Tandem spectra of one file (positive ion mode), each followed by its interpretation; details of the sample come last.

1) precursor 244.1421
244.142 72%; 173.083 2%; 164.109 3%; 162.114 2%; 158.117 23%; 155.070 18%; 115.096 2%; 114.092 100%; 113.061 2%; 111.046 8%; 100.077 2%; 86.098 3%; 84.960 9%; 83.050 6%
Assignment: Likely formula C12H19N3O ([M+Na]+, ion C12H19N3NaO+). Another ion of the same compound would help confirm this. Elutes at 120 s.
Fragment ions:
- 83.050 = C5H7O+
- 114.092 = C6H12NO+
- 244.142 = precursor

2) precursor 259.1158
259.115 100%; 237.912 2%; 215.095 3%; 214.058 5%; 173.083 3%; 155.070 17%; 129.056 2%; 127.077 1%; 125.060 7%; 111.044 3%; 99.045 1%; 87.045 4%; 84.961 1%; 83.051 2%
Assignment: Likely formula C10H20O6 ([M+Na]+, ion C10H20NaO6+). Another ion of the same compound would help confirm this. Elutes at 120 s.
Fragment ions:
- 83.051 = C5H7O+
- 87.045 = C4H7O2+
- 99.045 = C5H7O2+
- 111.044 = C6H7O2+
- 125.060 = C7H9O2+
- 127.077 = C7H11O2+
- 129.056 = C6H9O3+
- 259.115 = precursor

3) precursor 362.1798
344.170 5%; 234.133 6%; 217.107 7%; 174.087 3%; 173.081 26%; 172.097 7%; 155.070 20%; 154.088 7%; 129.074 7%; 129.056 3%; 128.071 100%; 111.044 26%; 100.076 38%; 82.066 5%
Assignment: Likely formula C16H27NO8 ([M+H]+, ion C16H28NO8+). Class: Carboxylic acids and derivatives. Elutes at 165 s.
Fragment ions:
- 82.066 = C5H8N+
- 100.076 = C5H10NO+
- 111.044 = C6H7O2+
- 128.071 = C6H10NO2+
- 154.088 = C8H12NO2+
- 172.097 = C8H14NO3+
- 173.081 = C8H13O4+
- 217.107 = C10H17O5+
- 234.133 = C10H20NO5+
- 344.170 = C16H26NO7+ (loss of H2O)

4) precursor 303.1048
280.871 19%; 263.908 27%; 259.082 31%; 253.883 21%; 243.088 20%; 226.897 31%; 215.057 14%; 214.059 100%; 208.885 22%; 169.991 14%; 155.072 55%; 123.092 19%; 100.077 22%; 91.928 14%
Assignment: Not annotated. Elutes at 99 s.

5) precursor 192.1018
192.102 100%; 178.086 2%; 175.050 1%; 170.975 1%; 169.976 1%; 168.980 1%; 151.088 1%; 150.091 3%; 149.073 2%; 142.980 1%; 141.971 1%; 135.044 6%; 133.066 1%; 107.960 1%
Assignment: Composition C11H14NO2+; not identified further. Elutes at 112 s.
Fragment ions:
- 133.066 = C9H9O+ (loss of C2H5NO)
- 135.044 = C8H7O2+ (loss of C3H7N)
- 150.091 = C9H12NO+ (loss of C2H2O)
- 178.086 = C10H12NO2+ (loss of CH2)
- 192.102 = precursor

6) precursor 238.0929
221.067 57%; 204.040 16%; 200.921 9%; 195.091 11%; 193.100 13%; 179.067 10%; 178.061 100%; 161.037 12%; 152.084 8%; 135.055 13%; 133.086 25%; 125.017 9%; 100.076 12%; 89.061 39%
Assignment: Likely formula C9H11N5O3 ([M+H]+, ion C9H12N5O3+). Class: Benzene and substituted derivatives. Elutes at 99 s.
Fragment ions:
- 89.061 = C4H9O2+
- 100.076 = C5H10NO+
- 135.055 = C7H7N2O+
- 152.084 = C7H10N3O+ (loss of C2H2N2O2)
- 161.037 = C8H5N2O2+ (loss of CH7N3O)
- 178.061 = C8H8N3O2+ (loss of CH4N2O)
- 221.067 = C9H9N4O3+ (loss of NH3)

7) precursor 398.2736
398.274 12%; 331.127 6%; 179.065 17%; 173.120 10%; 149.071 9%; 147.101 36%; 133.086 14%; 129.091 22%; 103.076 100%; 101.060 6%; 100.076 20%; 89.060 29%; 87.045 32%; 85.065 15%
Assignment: Composition C18H40NO8+; not identified further. Class: Organooxygen compounds. Elutes at 214 s.
Fragment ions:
- 85.065 = C5H9O+
- 87.045 = C4H7O2+
- 89.060 = C4H9O2+
- 101.060 = C5H9O2+
- 103.076 = C5H11O2+
- 129.091 = C7H13O2+
- 147.101 = C7H15O3+
- 398.274 = precursor

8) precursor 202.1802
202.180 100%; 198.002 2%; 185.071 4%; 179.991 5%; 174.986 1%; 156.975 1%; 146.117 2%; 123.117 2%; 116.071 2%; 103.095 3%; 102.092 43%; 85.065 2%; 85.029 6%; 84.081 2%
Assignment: Composition C11H24NO2+; not identified further. Elutes at 26 s.
Fragment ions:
- 85.029 = C4H5O2+
- 85.065 = C5H9O+
- 102.092 = C5H12NO+
- 123.117 = C9H15+ (loss of C2H9NO2)
- 146.117 = C7H16NO2+ (loss of C4H8)
- 202.180 = precursor
Chance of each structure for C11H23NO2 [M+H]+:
- 4-Hydroxy-1-(2-hydroxyethyl)-2,2,6,6-tetramethylpiperidine, CC1(C)CC(O)CC(C)(C)N1CCO (11%)
- not listed (89%)

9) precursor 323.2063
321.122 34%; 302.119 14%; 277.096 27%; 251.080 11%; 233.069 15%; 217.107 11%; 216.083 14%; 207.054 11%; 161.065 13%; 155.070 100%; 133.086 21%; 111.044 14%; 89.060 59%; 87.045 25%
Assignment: Composition C15H31O7+; not identified further. Another ion of the same compound would help confirm this. Elutes at 257 s.
Fragment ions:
- 87.045 = C4H7O2+
- 89.060 = C4H9O2+
- 111.044 = C6H7O2+

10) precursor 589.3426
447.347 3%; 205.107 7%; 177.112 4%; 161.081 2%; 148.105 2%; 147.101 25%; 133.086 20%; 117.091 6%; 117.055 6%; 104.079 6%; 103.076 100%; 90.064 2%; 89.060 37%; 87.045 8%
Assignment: Composition C26H53O14+; not identified further. Class: Carboxylic acids and derivatives. Elutes at 193 s.
Fragment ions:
- 87.045 = C4H7O2+
- 89.060 = C4H9O2+
- 103.076 = C5H11O2+
- 117.055 = C5H9O3+
- 117.091 = C6H13O2+
- 147.101 = C7H15O3+
- 177.112 = C8H17O4+
- 205.107 = C9H17O5+

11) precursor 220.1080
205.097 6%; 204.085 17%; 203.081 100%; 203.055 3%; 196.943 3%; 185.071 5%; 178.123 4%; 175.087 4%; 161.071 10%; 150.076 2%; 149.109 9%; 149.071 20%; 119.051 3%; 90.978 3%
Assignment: Composition C11H14N3O2+; not identified further. Elutes at 110 s.
Fragment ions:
- 149.071 = C8H9N2O+ (loss of C3H5NO)
- 149.109 = C9H13N2+ (loss of C2HNO2)
- 161.071 = C9H9N2O+ (loss of C2H5NO)
- 175.087 = C10H11N2O+ (loss of CH3NO)
- 185.071 = C11H9N2O+ (loss of H2O + NH3)
- 203.081 = C11H11N2O2+ (loss of NH3)

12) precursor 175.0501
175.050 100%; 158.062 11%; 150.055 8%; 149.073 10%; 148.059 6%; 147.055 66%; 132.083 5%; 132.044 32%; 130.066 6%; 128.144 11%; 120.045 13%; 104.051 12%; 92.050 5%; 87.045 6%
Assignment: Likely formula C9H6N2O2 ([M+H]+, ion C9H7N2O2+). Elutes at 169 s.
Fragment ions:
- 92.050 = C6H6N+ (loss of C3HNO2)
- 104.051 = C7H6N+ (loss of C2HNO2)
- 120.045 = C7H6NO+ (loss of C2HNO)
- 132.044 = C8H6NO+ (loss of HNCO)
- 147.055 = C8H7N2O+ (loss of CO)
- 175.050 = precursor

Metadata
Organism or sample type: Homo sapiens
Acquired on: Q Exactive
Study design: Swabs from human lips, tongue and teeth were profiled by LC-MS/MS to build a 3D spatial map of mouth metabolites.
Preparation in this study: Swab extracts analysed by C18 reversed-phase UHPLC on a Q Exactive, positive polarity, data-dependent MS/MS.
Method: C18 RP-UHPLC, Q Exactive, positive mode
Material: mouth swab
Dataset: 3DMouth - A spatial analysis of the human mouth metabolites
